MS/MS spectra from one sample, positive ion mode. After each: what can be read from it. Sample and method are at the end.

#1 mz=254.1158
[(91.0542,46)[C7H7+] (115.0543,29)[C9H7+] (130.0651,20)[C9H8N+] (165.0699,29)[C13H9+ (C3H7NO2 lost)] (166.0654,25)[C12H8N+ (C4H8O2 lost)] (166.0775,36)[C13H10+•] (167.0730,24)[C12H9N+•] (180.0812,32)[C13H10N+ (C3H6O2 lost)] (181.1014,18)[C14H13+ (C2H3NO2 lost)] (193.0887,100)[C14H11N+•] (194.0924,20) (206.0965,26)[C15H12N+ (CH4O2 lost)] (207.1039,21)[C15H13N+•] (208.1122,60)[C15H14N+ (CH2O2 lost)]]
Identity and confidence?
C16H16NO2+; most likely C16H15NO2 as [M+H]+. No structure assigned. Elutes at 5.1 min.

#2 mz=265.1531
[(55.0541,30) (70.0650,54) (72.0806,100)[C4H10N+] (73.0839,6) (79.0544,4) (84.0800,7) (91.0544,7)[C7H7+] (93.0695,8)[C7H9+] (103.0544,32)[C8H7+] (104.0576,3) (105.0700,5) (116.0701,12) (120.0807,92)[C8H10N+] (121.0838,12)]
What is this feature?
Formula C14H20N2O3, ion [M+H]+. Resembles Valylphenylalanine (CC(C)C(N)C(O)=NC(Cc1ccccc1)C(=O)O) but not peak for peak; possibly an isomer. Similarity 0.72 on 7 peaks. Elutes at 5.2 min.

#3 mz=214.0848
[(45.0335,6)[C2H5O+] (55.0539,6)[C4H7+] (72.0804,7) (115.0541,17)[C9H7+ (C4H5NO2 lost)] (140.0497,23)[C10H6N+ (C3H6O2 lost)] (141.0696,42)[C11H9+ (C2H3NO2 lost)] (153.0574,100)[C11H7N+•] (154.0607,10) (166.0652,9)[C12H8N+ (CH4O2 lost)] (167.0610,9) (167.0730,22)[C12H9N+•] (168.0809,24)[C12H10N+ (CH2O2 lost)] (170.0601,8)[C11H8NO+ (C2H4O lost)] (185.0709,13)]
What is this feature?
Ion formula C13H12NO2+; adduct and structure open. Elutes at 5.3 min.

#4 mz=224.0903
[(65.0387,14)[C5H5+] (79.0542,44)[C6H7+] (91.0544,66)[C7H7+] (94.0650,17) (103.0546,13)[C8H7+] (105.0704,100)[C8H9+] (107.0857,16)[C8H11+] (115.0547,22)[C9H7+] (117.0574,81)[C8H7N+•] (118.0645,25)[C8H8N+] (130.0659,13)[C9H8N+ (C2H6O4 lost)] (131.0726,13)[C9H9N+•] (132.0807,58)[C9H10N+ (C2H4O4 lost)] (160.0760,12)]
Identity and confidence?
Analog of Dimethachlor OXA (COCCN(C(=O)C(=O)O)c1c(C)cccc1C); mass difference -28.0313, -C2H4. 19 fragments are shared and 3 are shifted. That gives C11H13NO4 ([M+H]+). The formula is firmer than the structure. Elutes at 5.4 min.

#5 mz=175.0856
[(89.0388,5)[C7H5+ (C3H6N2O lost)] (90.0465,4) (91.0543,5)[C7H7+ (C3H4N2O lost)] (103.0546,8)[C8H7+ (C2H4N2O lost)] (115.0418,4) (116.0492,10)[C8H6N+ (C2H5NO lost)] (117.0575,29)[C8H7N+•] (118.0648,9)[C8H8N+ (C2H3NO lost)] (130.0652,90)[C9H8N+ (CH3NO lost)] (131.0687,9) (142.0525,94)[C9H6N2+•] (143.0560,10) (157.0762,100)[C10H9N2+ (H2O lost)] (158.0802,12)]
Identity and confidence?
C10H11N2O+; most likely C10H10N2O as [M+H]+. No structure assigned. Elutes at 5.6 min.
Candidates for C10H10N2O [M+H]+, with the chance of each: N-[(1-methylindol-3-yl)methylidene]hydroxylamine, Cn1cc(C=NO)c2ccccc21: 0.35; not listed: 0.65

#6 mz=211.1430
[(45.0337,13)[C2H5O+] (55.0180,4) (55.0542,6)[C4H7+] (70.0651,100)[C4H8N+] (71.0687,6) (72.0450,16)[C3H6NO+] (72.0806,18) (79.0544,5) (82.0644,4)[C5H8N+] (86.0959,4)[C5H12N+] (91.0542,4) (98.0602,17)[C5H8NO+] (138.1263,6) (186.1021,4)]
Best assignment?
C11H18N2O2, [M+H]+: Cyclo(proline-leucine) or an isomer (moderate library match). CC(C)CC1NC(=O)C2CCCN2C1=O. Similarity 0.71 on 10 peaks. Elutes at 5.8 min.

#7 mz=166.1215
[(45.0337,13)[C2H5O+] (56.9647,16) (65.0386,8)[C5H5+] (71.9513,9) (79.0540,11)[C6H7+ (C4H9NO lost)] (80.0494,9)[C5H6N+ (C5H10O lost)] (82.0656,16)[C5H8N+ (C5H8O lost)] (94.0655,17)[C6H8N+ (C4H8O lost)] (96.0441,7)[C5H6NO+ (C5H10 lost)] (104.0494,35)[C7H6N+ (C3H10O lost)] (110.0601,18)[C6H8NO+ (C4H8 lost)] (122.0599,100)[C7H8NO+ (C3H8 lost)] (123.0675,37)[C7H9NO+•] (138.9909,10)]
Best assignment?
Ion formula C10H16NO+; adduct and structure open. Elutes at 5.9 min.

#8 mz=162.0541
[(56.9649,6) (63.0232,7)[C5H3+ (C4H5NO2 lost)] (65.0384,18)[C5H5+ (C4H3NO2 lost)] (79.0541,3) (89.0385,100)[C7H5+ (C2H3NO2 lost)] (90.0339,3) (90.0459,14)[C7H6+•] (91.0542,99)[C7H7+ (C2HNO2 lost)] (92.0576,5) (116.0496,29)[C8H6N+ (CH2O2 lost)] (117.0573,34)[C8H7N+•] (118.0637,7) (134.0594,12)[C8H8NO+ (CO lost)] (144.0437,6)[C9H6NO+ (H2O lost)]]
Best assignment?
C9H8NO2+; most likely C9H7NO2 as [M+H]+. No structure assigned. Likely class: Indoles and derivatives. Elutes at 6.2 min.

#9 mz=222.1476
[(58.0650,14)[C3H8N+] (79.0547,17)[C6H7+] (91.0540,26)[C7H7+] (92.0495,30)[C6H6N+] (93.0568,15)[C6H7N+•] (106.0652,100)[C7H8N+] (107.0491,20)[C7H7O+] (118.0648,21)[C8H8N+] (119.0730,95)[C8H9N+•] (120.0803,36)[C8H10N+] (132.0810,16)[C9H10N+ (C4H10O2 lost)] (133.0887,56) (134.0963,78)[C9H12N+ (C4H8O2 lost)] (146.0963,22)[C10H12N+ (C3H8O2 lost)]]
Best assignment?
Ion formula C13H20NO2+; adduct and structure open. Elutes at 6.4 min.

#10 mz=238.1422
[(53.0388,22)[C4H5+] (55.0547,34)[C4H7+] (67.0534,21)[C5H7+] (72.0807,43)[C4H10N+] (79.0545,23)[C6H7+] (91.0544,94)[C7H7+] (93.0702,24)[C7H9+] (96.0812,22)[C6H10N+] (110.0597,67)[C6H8NO+] (120.0803,27)[C8H10N+] (148.0748,27)[C9H10NO+ (C4H10O2 lost)] (149.0831,100)[C9H11NO+•] (150.0907,26)[C9H12NO+ (C4H8O2 lost)] (180.1388,41)[C11H18NO+ (C2H2O2 lost)]]
Annotation?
C13H20NO3+; most likely C13H19NO3 as [M+H]+. No structure assigned. Elutes at 6.4 min.

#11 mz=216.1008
[(53.0385,49)[C4H5+] (56.0495,9)[C3H6N+] (77.0381,19)[C6H5+] (81.0333,13)[C5H5O+] (91.0544,12)[C7H7+] (93.0568,9) (95.0494,17)[C6H7O+] (105.0339,100)[C7H5O+] (106.0371,9) (115.0544,21)[C9H7+] (127.0548,14)[C10H7+ (C3H7NO2 lost)] (128.0622,24)[C10H8+•] (141.0698,23)[C11H9+ (C2H5NO2 lost)] (153.0692,9)[C12H9+ (CH5NO2 lost)]]
What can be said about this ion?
Ion formula C13H14NO2+; adduct and structure open. Elutes at 6.6 min.

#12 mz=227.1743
[(55.0544,21)[C4H7+] (55.9340,12) (67.0543,14)[C5H7+] (69.0698,63)[C5H9+] (70.0645,13)[C4H8N+] (70.0729,7) (72.0439,26)[C3H6NO+] (78.0337,7)[C5H4N+] (86.0962,100)[C5H12N+] (91.0541,13)[C7H7+] (108.9585,7) (113.0348,11)[C4H5N2O2+] (118.9668,7) (183.0910,21)]
What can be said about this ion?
Ion formula C12H23N2O2+; adduct and structure open. Elutes at 6.6 min.
Candidates for C12H22N2O2 [M+H]+, with the chance of each: Cyclo-(Leu-Ile), CCC(C)C1N=C(O)C(CC(C)C)N=C1O: 0.21; 1,8-diazacyclotetradeca-7,14-diene-7,14-diol, OC1=NCCCCCC(O)=NCCCCC1: 0.08; not listed: 0.71

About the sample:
Species: Scopalina hapalia
Method: UHPLC-HRMS/MS positive mode
Extract: dichloromethane-methanol (1:1) crude extract
Material: marine sponge
Project: Scopalina crude extracts
Keywords: Marine sponge
